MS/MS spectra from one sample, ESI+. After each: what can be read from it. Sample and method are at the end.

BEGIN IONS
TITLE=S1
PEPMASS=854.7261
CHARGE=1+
59.0636 5
184.0733 6
184.0871 3
269.2233 3
293.2275 7 C22H29+
311.2455 6
313.2712 12
478.3271 5
509.4558 100 C32H61O4+
523.4604 3
533.4732 4
537.4774 3
549.4921 10
551.5231 4 C39H67O+
581.4619 17
595.4691 5
599.5106 11
602.5814 10 C44H74+•
609.4796 8
609.5013 6
623.5015 12 C41H67O4+
623.5390 4
626.5427 5
628.5927 4
637.5310 3
649.5172 3
651.5460 3
767.5450 9
767.5920 3
793.6334 4
794.6396 6
795.6026 20
795.6379 4
795.6645 7
836.7690 6
837.7056 34
END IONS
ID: Lipid: TG 51:6 (C54H92O6, [M+NH4]+). Observed at 593 s.

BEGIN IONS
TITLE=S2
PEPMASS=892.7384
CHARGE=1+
263.2393 1
293.2280 1
311.2390 2 C22H31O+
313.2749 3 C19H37O3+
337.2706 1
339.2886 2 C21H39O3+
341.2993 1
355.2808 1
547.4692 20
549.4814 1
549.5061 1
571.4733 1 C37H63O4+
573.4865 1 C37H65O4+
575.3724 1
575.5020 8 C37H67O4+
577.5159 21
593.4469 1
593.5049 1
595.4650 1
601.5131 2
603.5347 6 C39H71O4+
605.5438 1
619.4730 4 C41H63O4+
619.5217 2
621.4921 1 C41H65O4+
623.5013 6 C41H67O4+
625.5095 1
647.4934 1
649.5052 1
651.5406 1
827.6684 1
834.6042 1
857.7104 2
874.8387 1
875.7122 5 C57H95O6+
892.7445 100 C57H98NO6+ (precursor)
END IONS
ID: Lipid: TG 54:8 (C57H94O6, [M+NH4]+). Observed at 593 s.

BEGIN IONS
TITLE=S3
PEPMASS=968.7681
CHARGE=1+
293.2256 3 C22H29+
311.2371 4 C22H31O+
313.2735 4 C19H37O3+
385.2735 1
621.4869 1
623.5009 62
625.5156 2
695.5021 14 C47H67O4+
886.6735 2
951.7408 10 C63H99O6+
965.6625 2
968.7653 100 C63H102NO6+ (precursor)
END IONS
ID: [M+NH4]+ of TG 60:12, C63H98O6 (rule-based lipid annotation). Observed at 596 s.

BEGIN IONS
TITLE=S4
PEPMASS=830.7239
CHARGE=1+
184.0739 12
185.0742 1
297.2462 1
313.2701 1
507.4438 1 C32H59O4+
509.4562 1 C32H61O4+
531.4382 2
533.4569 8 C34H61O4+
535.4735 6 C34H63O4+
537.4816 2
545.4529 2
547.4670 2
549.4846 1
557.4470 1 C35H59NO4+•
557.4701 1
559.4683 6
561.4933 2
563.5009 1
571.4758 3 C37H63O4+
573.4850 5
575.4924 1
575.5169 2
585.4960 1
587.4968 2
601.5270 2
623.5013 1
627.5301 1
647.4878 4
770.4990 1
771.4885 4
795.7017 1
812.7211 1
812.7858 3
813.7090 1
827.9145 1
830.7188 100 C52H96NO6+ (precursor)
END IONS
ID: [M+NH4]+ of TG 49:4, C52H92O6 (rule-based lipid annotation). Observed at 592 s.

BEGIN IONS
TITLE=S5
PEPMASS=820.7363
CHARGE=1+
237.2222 2
239.2368 2
263.2368 3
285.2436 2
311.2587 2
313.2738 5 C19H37O3+
519.4409 2
521.4570 24 C33H61O4+
523.4716 78 C33H63O4+
535.4723 5 C34H63O4+
547.4716 83 C35H63O4+
549.4875 77 C35H65O4+
551.5038 14 C35H67O4+
561.4865 4 C36H65O4+
563.5027 4 C36H67O4+
575.5028 73 C37H67O4+
577.5181 11 C37H69O4+
603.5337 3
803.7114 4 C51H95O6+
818.1124 3
820.7370 100 C51H98NO6+ (precursor)
END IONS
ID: triacylglycerol; TG 48:2; C51H94O6; [M+NH4]+. Observed at 608 s.

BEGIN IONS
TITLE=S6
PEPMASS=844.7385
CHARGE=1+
184.0726 2
261.2206 1
263.2356 1
313.2751 1
523.4672 1
545.4536 5
547.4702 35 C35H63O4+
549.4854 8
571.4711 15 C37H63O4+
573.4863 11 C37H65O4+
575.5022 15 C37H67O4+
577.5184 1
599.5015 16 C39H67O4+
601.5197 2 C39H69O4+
809.6995 2 C53H93O5+
827.7099 15 C53H95O6+
844.7354 100 C53H98NO6+ (precursor)
END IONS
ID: [M+NH4]+ of TG 50:4, C53H94O6 (rule-based lipid annotation). Observed at 598 s.

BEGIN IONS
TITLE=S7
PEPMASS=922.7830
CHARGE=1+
201.1640 1
203.1796 1
215.1802 1
263.2371 1
265.2529 1
269.2281 1 C20H29+
287.2366 1 C20H31O+
293.2271 1
295.2418 1
311.2370 2 C22H31O+
313.2592 4
337.2741 1 C21H37O3+
339.2894 2 C21H39O3+
369.2787 1
575.5026 18 C37H67O4+
577.5184 22 C37H69O4+
599.5020 1
601.5185 15 C39H69O4+
603.5328 3 C39H71O4+
621.4855 1
623.5032 10 C41H67O4+
625.5185 18 C41H69O4+
649.5178 21 C43H69O4+
887.7474 1 C59H99O5+
905.7566 20 C59H101O6+
919.8353 1
922.7815 100 C59H104NO6+ (precursor)
END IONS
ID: triacylglycerol; TG 56:7; C59H100O6; [M+NH4]+. Observed at 611 s.

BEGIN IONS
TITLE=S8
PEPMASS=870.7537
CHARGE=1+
184.0715 1
203.1788 1
239.2368 1
269.2265 1
285.2329 1
287.2383 1 C20H31O+
311.2556 1
313.2703 3
339.2878 1
523.4706 9 C33H63O4+
547.4738 1
549.4856 15
551.5032 8 C35H67O4+
569.4600 1
571.4691 3
573.4859 8 C37H65O4+
575.5018 11 C37H67O4+
577.5161 3
597.4847 19
599.4982 4
601.5184 1 C39H69O4+
603.5331 1 C39H71O4+
625.5165 7
783.5606 1
835.7100 2
853.7243 14
867.9742 1
870.7509 100 C55H100NO6+ (precursor)
END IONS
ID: Level 3: TG 52:5 | C55H96O6 | [M+NH4]+. Observed at 605 s.

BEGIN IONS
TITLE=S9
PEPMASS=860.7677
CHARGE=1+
263.2377 1
311.2606 1
313.2745 1
339.2891 1
535.4695 2
537.4872 3 C34H65O4+
547.4736 1
549.4883 1
561.4869 17 C36H65O4+
563.5035 25 C36H67O4+
565.5159 3
573.4875 6 C37H65O4+
575.5038 17 C37H67O4+
577.5196 2 C37H69O4+
587.5024 14 C38H67O4+
589.5179 14 C38H69O4+
591.5255 1
601.5201 11 C39H69O4+
603.5329 4 C39H71O4+
615.5327 1
759.5769 1
825.7291 1
842.8343 1
843.7360 6
858.0085 1
860.7676 100 C54H102NO6+ (precursor)
END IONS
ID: Composition C54H102NO6+; not identified further. Class: Glycerolipids. (p = 1.00). Observed at 618 s.

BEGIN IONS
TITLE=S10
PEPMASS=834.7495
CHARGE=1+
184.0730 5
237.2208 1
299.2597 1
311.2592 1
313.2741 3 C19H37O3+
327.2882 1
533.4554 2
535.4714 15 C34H63O4+
537.4879 24 C34H65O4+
547.4720 7 C35H63O4+
549.4873 20 C35H65O4+
551.5029 2
561.4866 24 C36H65O4+
563.5038 46 C36H67O4+
565.5190 1
575.5027 15 C37H67O4+
577.5170 14
589.5180 2 C38H69O4+
591.5381 2
832.0779 1
834.7527 100 C52H100NO6+ (precursor)
END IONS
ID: triacylglycerol; TG 49:2; C52H96O6; [M+NH4]+. Observed at 618 s.

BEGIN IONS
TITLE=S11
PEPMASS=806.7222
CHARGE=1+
184.0741 34
237.2221 2
299.2575 4 C18H35O3+
311.2584 3
313.2746 4
507.4387 7
509.4559 14 C32H61O4+
519.4420 3
521.4562 16 C33H61O4+
533.4561 21 C34H61O4+
535.4720 100 C34H63O4+
547.4720 24 C35H63O4+
549.4876 36 C35H65O4+
561.4873 11 C36H65O4+
563.5015 13 C36H67O4+
577.5186 2
806.7213 62 C50H96NO6+ (precursor)
END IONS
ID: Lipid: TG 47:2 (C50H92O6, [M+NH4]+). Observed at 602 s.

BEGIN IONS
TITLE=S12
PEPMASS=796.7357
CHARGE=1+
495.4412 4
509.4559 7 C32H61O4+
523.4716 100 C33H63O4+
537.4874 35 C34H65O4+
551.5027 55 C35H67O4+
565.5179 2
579.5358 2
796.7350 92 C49H98NO6+ (precursor)
END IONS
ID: triacylglycerol; TG 46:0; C49H94O6; [M+NH4]+. Sum composition; the individual chains are not resolved. Observed at 615 s.

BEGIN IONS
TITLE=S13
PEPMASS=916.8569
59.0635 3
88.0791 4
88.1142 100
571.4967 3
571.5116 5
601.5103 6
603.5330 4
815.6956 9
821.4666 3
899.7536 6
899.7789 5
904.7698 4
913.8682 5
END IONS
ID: Not annotated. Observed at 611 s.

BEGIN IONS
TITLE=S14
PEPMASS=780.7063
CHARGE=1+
184.0724 2
285.2433 2
299.2568 2
313.2743 1
481.4229 2
493.4315 2
495.4425 5 C31H59O4+
507.4413 20 C32H59O4+
509.4571 47 C32H61O4+
521.4561 30 C33H61O4+
523.4708 16 C33H63O4+
535.4712 31 C34H63O4+
537.4883 15 C34H65O4+
549.4891 6 C35H65O4+
551.5089 1
563.5021 3 C36H67O4+
597.4866 1
721.4689 2
762.7695 1
780.7065 100 C48H94NO6+ (precursor)
END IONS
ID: Lipid: TG 45:1 (C48H90O6, [M+NH4]+). Observed at 597 s.

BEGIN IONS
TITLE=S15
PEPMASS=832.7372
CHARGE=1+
184.0719 3
237.2223 1
263.2390 1
299.2558 2
311.2596 2 C19H35O3+
313.2719 1
325.2745 1
339.2912 1
509.4508 1
521.4572 1
533.4537 5
535.4704 17 C34H63O4+
537.4838 5
545.4547 1
547.4711 11 C35H63O4+
549.4886 1 C35H65O4+
559.4693 6
561.4858 33 C36H65O4+
563.4972 2
573.4881 7 C37H65O4+
575.4986 15
587.5018 2 C38H67O4+
589.5145 2
649.5100 1
797.6934 1
814.7878 1
815.7082 2
832.7346 100 C52H98NO6+ (precursor)
END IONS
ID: [M+NH4]+ of TG 49:3, C52H94O6 (rule-based lipid annotation). Observed at 605 s.

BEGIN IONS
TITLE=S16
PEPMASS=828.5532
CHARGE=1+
184.0728 1
513.2356 1
599.4959 2
600.5041 1
623.4968 2
623.5304 1
645.4843 15
769.4759 17 C43H71NaO8P+
769.5942 1
811.5997 2
811.6522 1
825.9025 1
828.5485 100 C46H80NNaO8P+ (precursor)
END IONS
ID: C46H80NNaO8P+; most likely C46H80NO8P as [M+Na]+. No structure assigned. Class: Glycerophospholipids. (p = 0.90). Observed at 590 s.

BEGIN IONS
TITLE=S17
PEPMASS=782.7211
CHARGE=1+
184.0740 13
481.4261 2
495.4393 9 C31H59O4+
509.4563 82 C32H61O4+
523.4713 64 C33H63O4+
537.4865 64 C34H65O4+
551.5020 14 C35H67O4+
565.5193 5 C36H69O4+
782.7222 100 C48H96NO6+ (precursor)
END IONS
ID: triacylglycerol; TG 45:0; C48H92O6; [M+NH4]+. Observed at 610 s.

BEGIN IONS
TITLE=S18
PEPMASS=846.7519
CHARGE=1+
239.2381 2
261.2222 2
263.2373 2
313.2748 4 C19H37O3+
523.4713 4 C33H63O4+
547.4719 30 C35H63O4+
549.4872 64 C35H65O4+
551.5030 31 C35H67O4+
573.4865 80 C37H65O4+
575.5023 70 C37H67O4+
577.5179 13 C37H69O4+
601.5185 19 C39H69O4+
603.5340 2
811.7166 6 C53H95O5+
829.7265 21 C53H97O6+
844.0444 3
846.7506 100 C53H100NO6+ (precursor)
END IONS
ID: triacylglycerol; TG 50:3; C53H96O6; [M+NH4]+. Observed at 610 s.

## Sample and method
Species: Mus musculus
Genotype: db/db
Health: diabetic
Material: kidney
Enos background: +/+
Title: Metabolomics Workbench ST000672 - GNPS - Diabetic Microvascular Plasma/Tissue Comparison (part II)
